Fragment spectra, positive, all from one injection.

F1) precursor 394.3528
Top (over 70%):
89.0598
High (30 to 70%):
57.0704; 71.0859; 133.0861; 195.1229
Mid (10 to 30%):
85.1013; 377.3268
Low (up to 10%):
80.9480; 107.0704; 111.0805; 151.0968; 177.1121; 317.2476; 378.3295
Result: Assigned ions: 195.1229 C8H19O5+, 85.1013 C6H13+, 71.0859 C5H11+, 57.0704 C4H9+. C21H48NO5+; most likely C21H44O5 as [M+NH4]+. No structure assigned. Likely class: Organooxygen compounds. It comes off at 5.1 min.
Possible structures for C21H44O5 [M+NH4]+ (probability): 2-[2-[2-(2-tridecoxyethoxy)ethoxy]ethoxy]ethanol, CCCCCCCCCCCCCOCCOCCOCCOCCO (0.30); 2-[2-[2-[2-(11-methyldodecoxy)ethoxy]ethoxy]ethoxy]ethanol, CC(C)CCCCCCCCCCOCCOCCOCCOCCO (0.05); something else (0.65)

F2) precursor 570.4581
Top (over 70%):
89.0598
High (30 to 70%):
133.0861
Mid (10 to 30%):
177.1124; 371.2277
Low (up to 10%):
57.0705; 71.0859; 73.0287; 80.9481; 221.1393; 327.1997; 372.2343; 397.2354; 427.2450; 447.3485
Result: C29H64NO9+; most likely C29H60O9 as [M+NH4]+. No structure assigned. Likely class: Organooxygen compounds. It comes off at 5.1 min.
Possible structures for C29H60O9 [M+NH4]+ (probability): CCCCCCCCCCCC(C)OCCOCCOCCOCCOCCOCCOCCOCCO (0.26); CCCCCCCCCCCCCOCCOCCOCCOCCOCCOCCOCCOCCO (0.14); CCCCCCCCCCC(CC)OCCOCCOCCOCCOCCOCCOCCOCCO (in silico) (0.04); CCCCCCC(CCCCCC)OCCOCCOCCOCCOCCOCCOCCOCCO (in silico) (0.03); something else (0.53)

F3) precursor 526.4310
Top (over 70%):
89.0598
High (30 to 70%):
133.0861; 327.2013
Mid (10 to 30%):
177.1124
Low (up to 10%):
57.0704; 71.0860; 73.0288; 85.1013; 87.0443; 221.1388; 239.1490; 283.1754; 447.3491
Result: Assigned ions: 327.2013 C14H31O8+, 57.0704 C4H9+. C27H60NO8+; most likely C27H56O8 as [M+NH4]+. No structure assigned. Likely class: Organooxygen compounds. It comes off at 5.1 min.
Possible structures for C27H56O8 [M+NH4]+ (probability): CCCCCCCCCCCCCOCCOCCOCCOCCOCCOCCOCCO (0.19); CCCCCCCCCCCC(C)OCCOCCOCCOCCOCCOCCOCCO (in silico) (0.10); something else (0.71)

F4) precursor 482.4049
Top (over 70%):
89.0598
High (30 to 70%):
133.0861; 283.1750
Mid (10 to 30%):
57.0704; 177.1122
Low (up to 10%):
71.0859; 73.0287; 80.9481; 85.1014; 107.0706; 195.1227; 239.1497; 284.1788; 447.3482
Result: C25H56NO7+; most likely C25H52O7 as [M+NH4]+. No structure assigned. Likely class: Organooxygen compounds. It comes off at 5.1 min.
Possible structures for C25H52O7 [M+NH4]+ (probability): CCCCCCCCCCCCCOCCOCCOCCOCCOCCOCCO (0.28); CCCCCCCCCCCC(C)OCCOCCOCCOCCOCCOCCO (in silico) (0.06); something else (0.66)

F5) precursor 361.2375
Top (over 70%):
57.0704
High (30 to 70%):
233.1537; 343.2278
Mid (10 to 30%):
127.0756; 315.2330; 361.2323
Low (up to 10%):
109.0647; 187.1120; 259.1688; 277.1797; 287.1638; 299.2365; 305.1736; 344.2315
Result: Fragment formulas: 343.2278 C22H31O3+, 315.2330 C21H31O2+, 287.1638 C18H23O3+, 233.1537 C15H21O2+, 127.0756 C7H11O2+, 57.0704 C4H9+. The ion is C22H33O4+. It comes off at 5.1 min.

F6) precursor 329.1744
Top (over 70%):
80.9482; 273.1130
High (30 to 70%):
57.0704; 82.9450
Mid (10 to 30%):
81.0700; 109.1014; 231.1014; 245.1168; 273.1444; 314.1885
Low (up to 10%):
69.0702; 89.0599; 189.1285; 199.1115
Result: The ion is C20H25O4+. It comes off at 5.2 min.

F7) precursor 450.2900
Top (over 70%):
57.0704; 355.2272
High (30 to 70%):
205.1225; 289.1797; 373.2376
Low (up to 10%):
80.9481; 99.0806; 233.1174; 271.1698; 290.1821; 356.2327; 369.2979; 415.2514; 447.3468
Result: Unassigned. It comes off at 5.2 min.

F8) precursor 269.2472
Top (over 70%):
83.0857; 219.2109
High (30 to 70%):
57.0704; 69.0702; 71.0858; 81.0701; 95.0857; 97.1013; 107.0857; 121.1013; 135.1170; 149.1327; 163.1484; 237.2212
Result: C17H33O2+; most likely C17H32O2 as [M+H]+. No structure assigned. Likely class: Fatty Acyls. It comes off at 5.2 min.

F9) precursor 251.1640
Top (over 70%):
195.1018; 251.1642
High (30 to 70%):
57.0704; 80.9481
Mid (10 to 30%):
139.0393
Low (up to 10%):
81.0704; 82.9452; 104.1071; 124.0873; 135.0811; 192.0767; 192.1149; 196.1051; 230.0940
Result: Main product ions: 195.1018 C11H15O3+, 139.0393 C7H7O3+, 135.0811 C9H11O+, 81.0704 C6H9+, 57.0704 C4H9+. C15H23O3+; most likely C15H22O3 as [M+H]+. No structure assigned. Likely class: Benzene and substituted derivatives. It comes off at 5.3 min.
Possible structures for C15H22O3 [M+H]+ (probability): 3,5-Di-Tert-Butyl-4-Hydroxybenzoic Acid, CC(C)(C)c1cc(C(=O)O)cc(C(C)(C)C)c1O (0.30); something else (0.70)

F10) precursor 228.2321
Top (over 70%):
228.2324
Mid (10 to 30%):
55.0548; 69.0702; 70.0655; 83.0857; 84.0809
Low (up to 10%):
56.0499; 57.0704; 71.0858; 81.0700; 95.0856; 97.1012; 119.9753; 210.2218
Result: The ion is C14H30NO+. It comes off at 5.4 min.

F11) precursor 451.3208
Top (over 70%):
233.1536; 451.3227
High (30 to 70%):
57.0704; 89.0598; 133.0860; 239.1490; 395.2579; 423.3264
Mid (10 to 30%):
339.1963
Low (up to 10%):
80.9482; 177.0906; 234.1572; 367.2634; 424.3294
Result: C30H43O3+; most likely C30H42O3 as [M+H]+. No structure assigned. It comes off at 5.4 min.
Possible structures for C30H42O3 [M+H]+ (probability): CC(C)(C)C1=CC(=CC(=O)c2cc(C(C)(C)C)c(O)c(C(C)(C)C)c2)C=C(C(C)(C)C)C1=O (0.39); CC(C)(C)c1cc2c(c(C(C)(C)C)c1)OC(=O)C2c1cc(C(C)(C)C)c(O)c(C(C)(C)C)c1 (0.06); CC(C)(C)c1cc2c(c(C(C)(C)C)c1)OC1OC2Oc2c1cc(C(C)(C)C)cc2C(C)(C)C (0.06); something else (0.49)

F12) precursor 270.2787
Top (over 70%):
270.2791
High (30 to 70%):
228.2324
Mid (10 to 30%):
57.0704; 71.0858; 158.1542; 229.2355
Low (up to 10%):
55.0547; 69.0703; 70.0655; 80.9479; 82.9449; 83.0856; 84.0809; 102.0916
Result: C17H36NO+; most likely C17H35NO as [M+H]+. No structure assigned. It comes off at 5.4 min.

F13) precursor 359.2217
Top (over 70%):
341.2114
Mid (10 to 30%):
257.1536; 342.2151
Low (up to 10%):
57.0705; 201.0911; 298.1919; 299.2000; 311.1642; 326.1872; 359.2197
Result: Fragment formulas: 341.2114 C22H29O3+, 299.2000 C20H27O2+, 257.1536 C17H21O2+, 201.0911 C13H13O2+. C22H31O4+; most likely C22H30O4 as [M+H]+. No structure assigned. Likely class: Benzopyrans. It comes off at 5.4 min.
Possible structures for C22H30O4 [M+H]+ (probability): delta(9)-Tetrahydrocannabinolic acid, CCCCCc1cc2c(c(O)c1C(=O)O)C1C=C(C)CCC1C(C)(C)O2 (0.44); CCCCCc1cc2c(c(O)c1C(=O)O)C1C3C(CCC3(C)O2)C1(C)C (0.12); CCCCCc1cc2c3c(c1C(=O)O)OC1(C)CCC(C3C1)C(C)(C)O2 (0.08); Thca-b, CCCCCc1cc(O)c2c(c1C(=O)O)OC(C)(C)C1CCC(C)=CC21 (0.06); CCCCc1cc2c(c(O)c1C(=O)O)C1(C)C=C(C)CCC1C(C)(C)O2 (0.06); something else (0.24)

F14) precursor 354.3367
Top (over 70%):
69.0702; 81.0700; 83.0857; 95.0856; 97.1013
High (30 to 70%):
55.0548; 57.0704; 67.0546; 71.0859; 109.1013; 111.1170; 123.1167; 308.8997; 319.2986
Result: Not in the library, but it fragments like FA 22:1 amide offset by +15.9949 = +O. 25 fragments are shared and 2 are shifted. So [M+H]+ of C22H43NO2. The scaffold is a hypothesis. It comes off at 5.4 min.

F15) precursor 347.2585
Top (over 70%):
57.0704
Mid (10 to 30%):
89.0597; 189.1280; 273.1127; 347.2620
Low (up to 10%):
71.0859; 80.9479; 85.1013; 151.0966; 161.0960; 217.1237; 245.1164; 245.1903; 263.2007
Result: The ion is C22H35O3+. It comes off at 5.4 min.

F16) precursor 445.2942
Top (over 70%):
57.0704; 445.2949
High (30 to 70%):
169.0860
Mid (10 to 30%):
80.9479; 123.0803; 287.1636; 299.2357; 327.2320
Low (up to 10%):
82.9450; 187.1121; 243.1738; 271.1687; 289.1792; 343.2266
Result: The ion is C27H41O5+. It comes off at 5.4 min.

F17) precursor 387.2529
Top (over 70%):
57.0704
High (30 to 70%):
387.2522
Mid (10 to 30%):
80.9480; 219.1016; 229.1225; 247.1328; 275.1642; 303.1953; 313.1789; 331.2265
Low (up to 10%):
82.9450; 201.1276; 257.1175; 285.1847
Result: The ion is C24H35O4+. It comes off at 5.5 min.

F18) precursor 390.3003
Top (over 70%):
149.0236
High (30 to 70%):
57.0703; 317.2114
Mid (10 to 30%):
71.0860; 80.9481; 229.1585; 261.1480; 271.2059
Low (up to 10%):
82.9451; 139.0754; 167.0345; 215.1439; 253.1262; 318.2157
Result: The ion is C24H40NO3+. It comes off at 5.5 min.

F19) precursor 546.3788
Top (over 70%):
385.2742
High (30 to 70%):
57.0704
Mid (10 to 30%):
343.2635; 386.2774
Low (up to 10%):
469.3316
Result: C32H52NO6+; most likely C32H48O6 as [M+NH4]+. No structure assigned. Likely class: Prenol lipids. It comes off at 5.6 min.

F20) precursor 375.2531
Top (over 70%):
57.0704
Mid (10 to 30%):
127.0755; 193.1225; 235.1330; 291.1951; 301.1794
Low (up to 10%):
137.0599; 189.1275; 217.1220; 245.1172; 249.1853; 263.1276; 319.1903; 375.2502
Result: The ion is C23H35O4+. It comes off at 5.7 min.

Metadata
Source given for the study: environmental samples
Instrument: Q Exactive
Preparation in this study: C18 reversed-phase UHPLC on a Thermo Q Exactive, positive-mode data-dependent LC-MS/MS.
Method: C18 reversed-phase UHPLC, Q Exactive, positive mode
Study: EMP 500 Metabolomics
